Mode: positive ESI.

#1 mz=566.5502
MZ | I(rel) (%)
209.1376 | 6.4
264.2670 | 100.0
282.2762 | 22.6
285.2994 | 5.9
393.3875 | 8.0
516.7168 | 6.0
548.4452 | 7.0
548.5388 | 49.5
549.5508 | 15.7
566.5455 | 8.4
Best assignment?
Main product ions: 548.5388 C36H70NO2+, 282.2762 C18H36NO+, 264.2670 C18H34N+. Lipid: Cer 18:1;O2/18:0 (C36H71NO3, [M+H]+). Double-bond positions are not determined. It comes off at 11.7 min.

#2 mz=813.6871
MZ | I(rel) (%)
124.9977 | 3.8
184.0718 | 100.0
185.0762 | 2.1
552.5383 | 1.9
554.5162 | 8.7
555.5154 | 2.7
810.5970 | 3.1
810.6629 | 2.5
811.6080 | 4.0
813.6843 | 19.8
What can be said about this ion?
sphingomyelin; SM 42:2;O2; C47H93N2O6P; [M+H]+. Sum composition; the individual chains are not resolved. It comes off at 11.2 min.

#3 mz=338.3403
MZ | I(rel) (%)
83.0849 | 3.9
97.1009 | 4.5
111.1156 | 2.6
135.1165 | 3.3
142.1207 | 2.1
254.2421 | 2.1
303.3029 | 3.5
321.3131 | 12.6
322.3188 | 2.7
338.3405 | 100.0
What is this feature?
Ion C22H44NO+, likely [M+H]+ of C22H43NO; structure open. Class: Fatty Acyls. It comes off at 11.5 min.

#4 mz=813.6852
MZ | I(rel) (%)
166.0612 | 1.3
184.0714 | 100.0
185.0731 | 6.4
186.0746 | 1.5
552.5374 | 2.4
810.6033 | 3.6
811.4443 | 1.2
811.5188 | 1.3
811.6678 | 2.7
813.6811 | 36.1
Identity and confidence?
Lipid: SM 42:2;O2 (C47H93N2O6P, [M+H]+). Sum composition; the individual chains are not resolved. It comes off at 11.7 min.

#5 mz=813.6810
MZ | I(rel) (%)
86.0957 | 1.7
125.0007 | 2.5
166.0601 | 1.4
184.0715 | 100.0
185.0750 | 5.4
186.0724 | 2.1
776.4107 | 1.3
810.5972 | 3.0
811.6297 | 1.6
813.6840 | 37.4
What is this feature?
Fragments are those of a sphingomyelin. Mass fits SM 42:2;O2, C47H93N2O6P, as [M+H]+. Sum composition; the individual chains are not resolved. It comes off at 11.7 min.

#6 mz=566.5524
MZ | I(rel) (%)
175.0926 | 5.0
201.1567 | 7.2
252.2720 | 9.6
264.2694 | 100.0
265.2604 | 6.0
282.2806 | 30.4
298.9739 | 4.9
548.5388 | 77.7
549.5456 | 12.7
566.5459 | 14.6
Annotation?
Assigned ions: 548.5388 C36H70NO2+, 264.2694 C18H34N+. Cer 18:1;O2/18:0, C36H71NO3, [M+H]+; ceramide by its class-specific fragments. It comes off at 11.7 min.

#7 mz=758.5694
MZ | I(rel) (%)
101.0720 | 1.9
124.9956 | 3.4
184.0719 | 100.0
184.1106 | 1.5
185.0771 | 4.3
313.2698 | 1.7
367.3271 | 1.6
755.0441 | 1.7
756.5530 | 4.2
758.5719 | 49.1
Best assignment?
phosphatidylcholine; PC 34:2; C42H80NO8P; [M+H]+. Sum composition; the individual chains are not resolved. It comes off at 11.9 min.

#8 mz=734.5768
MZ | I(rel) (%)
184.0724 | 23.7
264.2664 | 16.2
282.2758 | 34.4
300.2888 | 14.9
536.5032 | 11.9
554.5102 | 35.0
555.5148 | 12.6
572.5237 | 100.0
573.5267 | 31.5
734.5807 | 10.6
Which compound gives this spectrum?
Fragments: 572.5237 C34H70NO5+, 554.5102 C34H68NO4+, 300.2888 C18H38NO2+, 264.2664 C18H34N+. Ion C40H80NO10+, likely [M+H]+ of C40H79NO10; structure open. Class: Sphingolipids. It comes off at 11.9 min.

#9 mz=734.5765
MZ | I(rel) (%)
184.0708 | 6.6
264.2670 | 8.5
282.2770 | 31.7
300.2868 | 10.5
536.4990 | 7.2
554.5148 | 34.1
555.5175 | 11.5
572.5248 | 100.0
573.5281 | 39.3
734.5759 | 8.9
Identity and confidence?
Peaks explained: 572.5248 C34H70NO5+, 554.5148 C34H68NO4+, 536.4990 C34H66NO3+, 300.2868 C18H38NO2+, 282.2770 C18H36NO+, 264.2670 C18H34N+. Ion C40H80NO10+, likely [M+H]+ of C40H79NO10; structure open. Class: Sphingolipids. It comes off at 11.8 min.

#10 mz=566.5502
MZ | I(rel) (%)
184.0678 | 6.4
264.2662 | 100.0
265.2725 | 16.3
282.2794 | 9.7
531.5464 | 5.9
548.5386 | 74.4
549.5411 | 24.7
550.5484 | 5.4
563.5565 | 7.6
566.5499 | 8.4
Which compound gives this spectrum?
Fragments: 548.5386 C36H70NO2+, 282.2794 C18H36NO+, 264.2662 C18H34N+. Head-group and chain ions give ceramide: Cer 18:1;O2/18:0, C36H71NO3, [M+H]+. Double-bond positions are not determined. It comes off at 11.7 min.

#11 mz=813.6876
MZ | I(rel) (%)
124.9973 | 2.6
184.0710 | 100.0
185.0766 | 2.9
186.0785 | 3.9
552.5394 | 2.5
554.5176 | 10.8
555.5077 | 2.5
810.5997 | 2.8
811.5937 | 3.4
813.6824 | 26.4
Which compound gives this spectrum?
sphingomyelin; SM 42:2;O2; C47H93N2O6P; [M+H]+. Only the total of carbons and double bonds is known. It comes off at 11.1 min.

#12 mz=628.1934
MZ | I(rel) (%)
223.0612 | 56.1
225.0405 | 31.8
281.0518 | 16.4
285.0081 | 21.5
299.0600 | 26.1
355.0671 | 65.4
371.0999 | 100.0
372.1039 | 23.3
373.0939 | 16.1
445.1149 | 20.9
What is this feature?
Fragment formulas: 355.0671 C15H15O10+, 299.0600 C9H15O11+, 225.0405 C10H9O6+, 223.0612 C11H11O5+. The ion is best explained as C27H34NO16+. It comes off at 11.4 min.

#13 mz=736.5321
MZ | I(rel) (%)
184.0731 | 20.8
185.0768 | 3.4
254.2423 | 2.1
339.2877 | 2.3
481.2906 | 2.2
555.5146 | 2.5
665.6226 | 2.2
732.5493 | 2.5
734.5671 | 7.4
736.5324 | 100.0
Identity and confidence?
No annotation. It comes off at 11.9 min.

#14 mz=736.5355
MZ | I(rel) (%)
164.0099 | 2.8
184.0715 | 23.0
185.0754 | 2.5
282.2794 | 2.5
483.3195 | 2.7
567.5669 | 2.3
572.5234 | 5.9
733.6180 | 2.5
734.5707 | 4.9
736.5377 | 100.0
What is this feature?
No annotation. It comes off at 11.9 min.

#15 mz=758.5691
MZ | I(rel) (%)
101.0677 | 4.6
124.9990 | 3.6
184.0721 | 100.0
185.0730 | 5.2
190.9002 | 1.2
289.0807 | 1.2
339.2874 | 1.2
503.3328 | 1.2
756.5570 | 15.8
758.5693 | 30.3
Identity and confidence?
phosphatidylcholine; PC 34:2; C42H80NO8P; [M+H]+. It comes off at 11.9 min.

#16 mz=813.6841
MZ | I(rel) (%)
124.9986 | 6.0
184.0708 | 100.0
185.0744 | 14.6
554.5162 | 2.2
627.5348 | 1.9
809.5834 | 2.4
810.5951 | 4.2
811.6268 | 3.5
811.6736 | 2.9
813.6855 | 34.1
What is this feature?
[M+H]+ of SM 42:2;O2, C47H93N2O6P (rule-based lipid annotation). Only the total of carbons and double bonds is known. It comes off at 11.7 min.

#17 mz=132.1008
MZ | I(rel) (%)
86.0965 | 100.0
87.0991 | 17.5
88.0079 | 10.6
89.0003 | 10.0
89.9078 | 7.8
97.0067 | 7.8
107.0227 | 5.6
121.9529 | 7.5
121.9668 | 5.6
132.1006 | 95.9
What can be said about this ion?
Ion C6H14NO2+, likely [M+H]+ of C6H13NO2; structure open. Class: Carboxylic acids and derivatives. It comes off at 11.1 min.
Structure candidates for C6H13NO2 [M+H]+, most likely first: 7% Leucine, CC(C)CC(N)C(=O)O; 6% Isoleucine, CCC(C)C(N)C(=O)O; 4% Norleucine, CCCCC(N)C(=O)O; 83% other

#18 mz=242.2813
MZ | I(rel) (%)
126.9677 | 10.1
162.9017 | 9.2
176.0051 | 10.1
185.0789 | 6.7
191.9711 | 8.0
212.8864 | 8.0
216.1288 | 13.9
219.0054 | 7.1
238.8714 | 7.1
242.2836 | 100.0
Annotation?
No annotation. It comes off at 11.9 min.

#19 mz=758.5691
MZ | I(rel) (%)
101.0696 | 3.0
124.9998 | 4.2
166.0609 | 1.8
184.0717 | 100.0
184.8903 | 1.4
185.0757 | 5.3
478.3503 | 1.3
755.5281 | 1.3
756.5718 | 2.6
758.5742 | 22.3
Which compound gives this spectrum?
Fragment formulas: 184.0717 C5H15NO4P+, 124.9998 C2H6O4P+. phosphatidylcholine; PC 34:2; C42H80NO8P; [M+H]+. It comes off at 11.9 min.

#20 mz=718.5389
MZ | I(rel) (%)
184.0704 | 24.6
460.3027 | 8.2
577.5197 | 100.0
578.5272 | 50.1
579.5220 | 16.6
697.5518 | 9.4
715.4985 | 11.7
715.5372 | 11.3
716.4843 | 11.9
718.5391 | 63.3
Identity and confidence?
The ion is C39H77NO8P+. Class: Glycerophospholipids. It comes off at 12.0 min.

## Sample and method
Species: Mus musculus
Mass spectrometer: maXis
Preparation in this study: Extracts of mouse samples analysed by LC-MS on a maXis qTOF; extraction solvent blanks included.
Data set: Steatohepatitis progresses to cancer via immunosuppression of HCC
Keywords: HCC, NAFLD, NASH
